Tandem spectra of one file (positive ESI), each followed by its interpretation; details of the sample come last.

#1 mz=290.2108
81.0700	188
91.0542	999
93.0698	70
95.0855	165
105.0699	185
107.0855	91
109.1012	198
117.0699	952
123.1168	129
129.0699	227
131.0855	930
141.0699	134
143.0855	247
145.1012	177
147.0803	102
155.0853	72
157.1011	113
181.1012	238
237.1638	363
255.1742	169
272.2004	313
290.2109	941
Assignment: Composition C18H28NO2+; not identified further. Observed at 6.9 min.

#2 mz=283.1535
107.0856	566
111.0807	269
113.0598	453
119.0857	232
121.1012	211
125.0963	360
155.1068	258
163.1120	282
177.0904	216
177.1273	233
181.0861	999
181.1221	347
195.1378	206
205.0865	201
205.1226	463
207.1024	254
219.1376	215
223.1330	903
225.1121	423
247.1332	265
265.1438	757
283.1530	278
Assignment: Composition C15H23O5+; not identified further. Observed at 6.5 min.

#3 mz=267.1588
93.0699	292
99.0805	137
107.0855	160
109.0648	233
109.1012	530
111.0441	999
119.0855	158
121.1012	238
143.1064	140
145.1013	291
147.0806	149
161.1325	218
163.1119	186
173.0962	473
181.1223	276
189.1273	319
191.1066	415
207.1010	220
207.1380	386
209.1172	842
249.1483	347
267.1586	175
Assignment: Composition C15H23O4+; not identified further. Observed at 6.7 min.

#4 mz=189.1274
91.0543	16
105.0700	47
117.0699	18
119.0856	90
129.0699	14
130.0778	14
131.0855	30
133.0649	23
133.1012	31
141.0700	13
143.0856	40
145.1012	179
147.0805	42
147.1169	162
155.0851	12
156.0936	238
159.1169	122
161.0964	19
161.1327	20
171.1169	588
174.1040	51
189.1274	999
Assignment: Composition C13H17O+; not identified further. Observed at 7.2 min.

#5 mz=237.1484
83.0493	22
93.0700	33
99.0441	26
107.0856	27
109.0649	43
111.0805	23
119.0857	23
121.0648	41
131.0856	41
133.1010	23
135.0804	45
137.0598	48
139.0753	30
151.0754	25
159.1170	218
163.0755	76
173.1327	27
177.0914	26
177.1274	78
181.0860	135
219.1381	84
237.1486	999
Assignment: C14H21O3+; most likely C14H20O3 as [M+H]+. No structure assigned. Observed at 6.5 min.

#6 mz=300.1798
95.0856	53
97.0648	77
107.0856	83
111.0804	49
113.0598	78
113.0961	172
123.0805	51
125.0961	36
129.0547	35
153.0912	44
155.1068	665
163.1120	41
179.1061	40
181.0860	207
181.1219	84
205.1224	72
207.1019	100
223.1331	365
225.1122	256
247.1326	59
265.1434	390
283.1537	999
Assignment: C15H26NO5+; most likely C15H22O5 as [M+NH4]+. No structure assigned. Observed at 6.5 min.

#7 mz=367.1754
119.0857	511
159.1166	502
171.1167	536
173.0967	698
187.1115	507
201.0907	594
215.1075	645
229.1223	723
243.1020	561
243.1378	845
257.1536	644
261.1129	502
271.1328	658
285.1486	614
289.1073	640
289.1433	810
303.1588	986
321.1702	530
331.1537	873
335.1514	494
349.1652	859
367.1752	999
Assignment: Composition C19H27O7+; not identified further. Observed at 6.4 min.

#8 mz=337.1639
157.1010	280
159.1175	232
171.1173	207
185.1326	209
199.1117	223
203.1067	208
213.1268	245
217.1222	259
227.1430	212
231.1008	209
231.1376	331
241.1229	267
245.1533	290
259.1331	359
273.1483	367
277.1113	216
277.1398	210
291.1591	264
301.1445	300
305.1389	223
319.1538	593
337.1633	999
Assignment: C18H25O6+; most likely C18H24O6 as [M+H]+. No structure assigned. Observed at 6.9 min.

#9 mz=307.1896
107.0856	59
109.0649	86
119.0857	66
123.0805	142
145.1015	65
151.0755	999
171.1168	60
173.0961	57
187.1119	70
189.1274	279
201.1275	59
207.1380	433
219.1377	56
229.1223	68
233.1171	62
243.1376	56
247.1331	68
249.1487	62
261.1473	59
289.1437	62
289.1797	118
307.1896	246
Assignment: Composition C18H27O4+; not identified further. Observed at 7.1 min.

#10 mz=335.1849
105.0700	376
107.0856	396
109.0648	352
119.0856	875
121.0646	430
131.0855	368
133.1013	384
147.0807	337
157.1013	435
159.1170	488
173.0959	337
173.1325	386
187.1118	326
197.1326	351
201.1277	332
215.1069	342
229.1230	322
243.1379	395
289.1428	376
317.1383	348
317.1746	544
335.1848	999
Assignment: Composition C19H27O5+; not identified further. Observed at 7.0 min.

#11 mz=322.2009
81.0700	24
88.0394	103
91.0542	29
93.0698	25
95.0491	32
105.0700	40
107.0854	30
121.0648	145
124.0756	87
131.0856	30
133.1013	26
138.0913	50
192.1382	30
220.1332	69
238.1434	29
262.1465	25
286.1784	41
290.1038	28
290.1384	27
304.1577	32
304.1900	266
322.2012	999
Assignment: Composition C18H28NO4+; not identified further. Observed at 7.0 min.

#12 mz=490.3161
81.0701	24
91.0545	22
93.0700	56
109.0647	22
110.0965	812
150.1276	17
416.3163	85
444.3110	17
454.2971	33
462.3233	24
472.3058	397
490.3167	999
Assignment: Composition C28H44NO6+; not identified further. Observed at 7.0 min.

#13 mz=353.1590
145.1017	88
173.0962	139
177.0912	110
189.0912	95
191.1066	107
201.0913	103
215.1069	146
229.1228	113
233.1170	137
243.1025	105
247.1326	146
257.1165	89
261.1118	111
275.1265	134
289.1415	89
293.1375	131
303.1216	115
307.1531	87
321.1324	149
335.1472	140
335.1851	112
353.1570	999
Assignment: No annotation. Observed at 7.1 min.

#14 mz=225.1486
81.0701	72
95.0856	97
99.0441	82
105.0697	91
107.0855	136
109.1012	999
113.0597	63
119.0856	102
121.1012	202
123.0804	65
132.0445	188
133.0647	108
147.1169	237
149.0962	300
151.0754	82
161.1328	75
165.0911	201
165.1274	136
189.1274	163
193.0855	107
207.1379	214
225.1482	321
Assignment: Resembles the [M+H]+ spectrum of 7-methylidene-10-oxo-4-propan-2-ylundec-5-enoic acid (C=C(C=CC(CCC(=O)O)C(C)C)CCC(C)=O, m/z 253.1798); the precursor differs by -C2H4. That gives C13H20O3 ([M+H]+). The formula is firmer than the structure. Observed at 7.1 min.

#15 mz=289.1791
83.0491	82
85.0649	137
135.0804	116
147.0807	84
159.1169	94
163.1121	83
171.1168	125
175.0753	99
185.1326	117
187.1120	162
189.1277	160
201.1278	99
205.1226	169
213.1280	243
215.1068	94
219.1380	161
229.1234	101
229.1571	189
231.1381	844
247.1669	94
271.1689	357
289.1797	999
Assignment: Composition C18H25O3+; not identified further. Observed at 7.2 min.

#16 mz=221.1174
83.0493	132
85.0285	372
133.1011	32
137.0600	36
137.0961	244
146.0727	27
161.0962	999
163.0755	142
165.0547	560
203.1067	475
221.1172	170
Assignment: Composition C13H17O3+; not identified further. Observed at 6.6 min.

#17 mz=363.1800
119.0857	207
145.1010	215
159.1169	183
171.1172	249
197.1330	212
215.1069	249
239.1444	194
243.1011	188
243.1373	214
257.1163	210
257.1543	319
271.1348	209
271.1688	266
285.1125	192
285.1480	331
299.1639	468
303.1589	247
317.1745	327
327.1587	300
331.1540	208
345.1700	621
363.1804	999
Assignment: C20H27O6+; most likely C20H26O6 as [M+H]+. No structure assigned. Observed at 7.1 min.

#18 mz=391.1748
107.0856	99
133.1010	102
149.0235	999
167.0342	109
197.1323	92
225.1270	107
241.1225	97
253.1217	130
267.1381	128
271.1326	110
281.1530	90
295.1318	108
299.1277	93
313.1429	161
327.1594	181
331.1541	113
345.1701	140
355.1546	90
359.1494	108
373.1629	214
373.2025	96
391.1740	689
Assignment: Composition C21H27O7+; not identified further. Observed at 6.9 min.

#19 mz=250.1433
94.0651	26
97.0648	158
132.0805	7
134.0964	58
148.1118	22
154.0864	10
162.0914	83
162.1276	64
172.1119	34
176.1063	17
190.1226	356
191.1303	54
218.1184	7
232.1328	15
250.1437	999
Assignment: Composition C14H20NO3+; not identified further. Observed at 7.0 min.

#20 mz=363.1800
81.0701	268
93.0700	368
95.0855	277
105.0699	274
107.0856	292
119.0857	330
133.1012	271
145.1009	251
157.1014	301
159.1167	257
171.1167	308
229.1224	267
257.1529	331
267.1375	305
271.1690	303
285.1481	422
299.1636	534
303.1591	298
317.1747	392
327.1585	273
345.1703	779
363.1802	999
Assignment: Composition C20H27O6+; not identified further. Observed at 6.8 min.

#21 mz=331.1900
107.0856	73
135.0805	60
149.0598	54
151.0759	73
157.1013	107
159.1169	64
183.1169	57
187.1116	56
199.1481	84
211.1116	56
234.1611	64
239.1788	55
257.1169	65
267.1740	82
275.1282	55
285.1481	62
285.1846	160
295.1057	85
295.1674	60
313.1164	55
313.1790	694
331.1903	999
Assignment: Composition C20H27O4+; not identified further. Observed at 7.1 min.

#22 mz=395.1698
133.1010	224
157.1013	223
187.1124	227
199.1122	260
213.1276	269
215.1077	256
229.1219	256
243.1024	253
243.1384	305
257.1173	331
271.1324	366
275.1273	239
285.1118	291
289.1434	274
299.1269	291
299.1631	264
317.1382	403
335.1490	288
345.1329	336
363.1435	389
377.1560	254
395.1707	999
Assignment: C20H27O8+; most likely C20H26O8 as [M+H]+. No structure assigned. Observed at 7.1 min.

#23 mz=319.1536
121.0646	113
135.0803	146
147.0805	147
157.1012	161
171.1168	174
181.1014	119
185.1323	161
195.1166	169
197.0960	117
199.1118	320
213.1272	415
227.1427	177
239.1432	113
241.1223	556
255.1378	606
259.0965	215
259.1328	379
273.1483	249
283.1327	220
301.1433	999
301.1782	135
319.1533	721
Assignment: Composition C18H23O5+; not identified further. Observed at 7.0 min.

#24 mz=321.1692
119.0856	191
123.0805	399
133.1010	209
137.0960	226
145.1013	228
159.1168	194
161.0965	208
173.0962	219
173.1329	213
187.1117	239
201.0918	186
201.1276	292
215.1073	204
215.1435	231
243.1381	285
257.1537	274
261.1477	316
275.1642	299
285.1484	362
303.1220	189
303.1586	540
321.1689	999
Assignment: C18H25O5+; most likely C18H24O5 as [M+H]+. No structure assigned. Observed at 6.8 min.

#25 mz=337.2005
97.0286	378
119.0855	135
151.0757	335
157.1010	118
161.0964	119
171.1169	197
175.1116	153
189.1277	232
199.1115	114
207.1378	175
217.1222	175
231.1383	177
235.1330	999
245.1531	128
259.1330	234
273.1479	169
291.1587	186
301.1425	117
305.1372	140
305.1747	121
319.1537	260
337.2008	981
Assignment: Composition C19H29O5+; not identified further. Observed at 7.2 min.

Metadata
Source given for the study: environmental samples
MS platform: Q Exactive
Sample metadata: extract: PPL solid-phase extraction, methanol elution; latitude and longitude as deposited: 34.85 N, 121.55 W; method: C18 reverse phase, positive ESI, Q Exactive; material: seawater dissolved organic matter
Study: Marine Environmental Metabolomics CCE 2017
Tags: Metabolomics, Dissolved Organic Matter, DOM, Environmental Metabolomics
